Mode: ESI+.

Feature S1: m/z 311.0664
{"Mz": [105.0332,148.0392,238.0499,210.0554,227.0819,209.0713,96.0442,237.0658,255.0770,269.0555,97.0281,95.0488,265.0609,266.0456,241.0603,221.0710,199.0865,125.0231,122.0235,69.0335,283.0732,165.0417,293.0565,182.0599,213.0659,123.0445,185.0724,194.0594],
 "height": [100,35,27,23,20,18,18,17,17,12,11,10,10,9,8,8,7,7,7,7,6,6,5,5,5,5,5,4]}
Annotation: Ion C16H11N2O5+, likely [M+H]+ of C16H10N2O5; structure open. It comes off at 3.2 min.
Peaks: 69.0335 C4H5O+; 97.0281 C5H5O2+; 105.0332 C7H5O+; 122.0235 C6H4NO2+; 125.0231 C6H5O3+; 148.0392 C8H6NO2+; 182.0599 C12H8NO+; 194.0594 C13H8NO+; 209.0713 C13H9N2O+; 210.0554 C13H8NO2+; 213.0659 C12H9N2O2+ (C4H2O3 lost); 221.0710 C14H9N2O+ (C2H2O4 lost); 227.0819 C13H11N2O2+ (C3O3 lost); 237.0658 C14H9N2O2+ (C2H2O3 lost); 238.0499 C14H8NO3+ (C2H3NO2 lost); 241.0603 C13H9N2O3+ (C3H2O2 lost); 255.0770 C14H11N2O3+ (C2O2 lost); 265.0609 C15H9N2O3+ (CH2O2 lost); 269.0555 C14H9N2O4+ (C2H2O lost)

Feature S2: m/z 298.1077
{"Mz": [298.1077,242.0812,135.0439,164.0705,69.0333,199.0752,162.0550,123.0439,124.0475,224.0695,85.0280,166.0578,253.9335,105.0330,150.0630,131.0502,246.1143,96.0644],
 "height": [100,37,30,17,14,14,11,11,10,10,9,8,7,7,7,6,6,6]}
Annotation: Level 4: C17H15NO4 | [M+H]+. It comes off at 3.1 min.
Peaks: 69.0333 C4H5O+; 85.0280 C4H5O2+; 105.0330 C7H5O+; 123.0439 C7H7O2+; 135.0439 C8H7O2+; 162.0550 C9H8NO2+; 164.0705 C9H10NO2+; 199.0752 C13H11O2+ (C4H5NO2 lost); 224.0695 C14H10NO2+ (C3H6O2 lost); 242.0812 C14H12NO3+ (C3H4O lost); 298.1077 C17H16NO4+ (precursor)

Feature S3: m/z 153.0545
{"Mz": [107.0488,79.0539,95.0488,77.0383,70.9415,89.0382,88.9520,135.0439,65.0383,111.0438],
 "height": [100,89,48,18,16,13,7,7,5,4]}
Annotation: The ion is C8H9O3+. It comes off at 3.2 min.
Peaks: 65.0383 C5H5+ (C3H4O3 lost); 77.0383 C6H5+ (C2H4O3 lost); 79.0539 C6H7+ (C2H2O3 lost); 89.0382 C7H5+ (CH2O2 + H2O lost); 95.0488 C6H7O+ (C2H2O2 lost); 107.0488 C7H7O+ (CH2O2 lost); 111.0438 C6H7O2+ (C2H2O lost); 135.0439 C8H7O2+ (H2O lost)

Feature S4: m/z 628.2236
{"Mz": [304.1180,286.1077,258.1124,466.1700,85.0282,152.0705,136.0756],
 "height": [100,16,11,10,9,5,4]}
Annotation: The ion is C28H38NO15+. It comes off at 3.2 min.
Peaks: 85.0282 C4H5O2+; 136.0756 C8H10NO+; 152.0705 C8H10NO2+; 258.1124 C15H16NO3+; 286.1077 C16H16NO4+; 304.1180 C16H18NO5+; 466.1700 C22H28NO10+

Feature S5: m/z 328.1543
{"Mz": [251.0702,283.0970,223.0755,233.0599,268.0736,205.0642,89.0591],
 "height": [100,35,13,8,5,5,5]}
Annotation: The ion is C19H22NO4+. It comes off at 3.2 min.
Peaks: 223.0755 C15H11O2+; 233.0599 C16H9O2+ (C3H13NO2 lost); 251.0702 C16H11O3+ (C3H11NO lost); 283.0970 C17H15O4+ (C2H7N lost)

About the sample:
Organism or sample type: Piper
Acquired on: Orbitrap ID-X
Preparation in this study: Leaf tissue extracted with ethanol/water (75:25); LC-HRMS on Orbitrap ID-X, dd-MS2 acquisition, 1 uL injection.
Method: LC-HRMS Orbitrap ID-X, dd-MS2, 1 uL injection
Extract: ethanol/water 75:25
Material: leaf
Title: Piper Plants LC-HRMS Screening
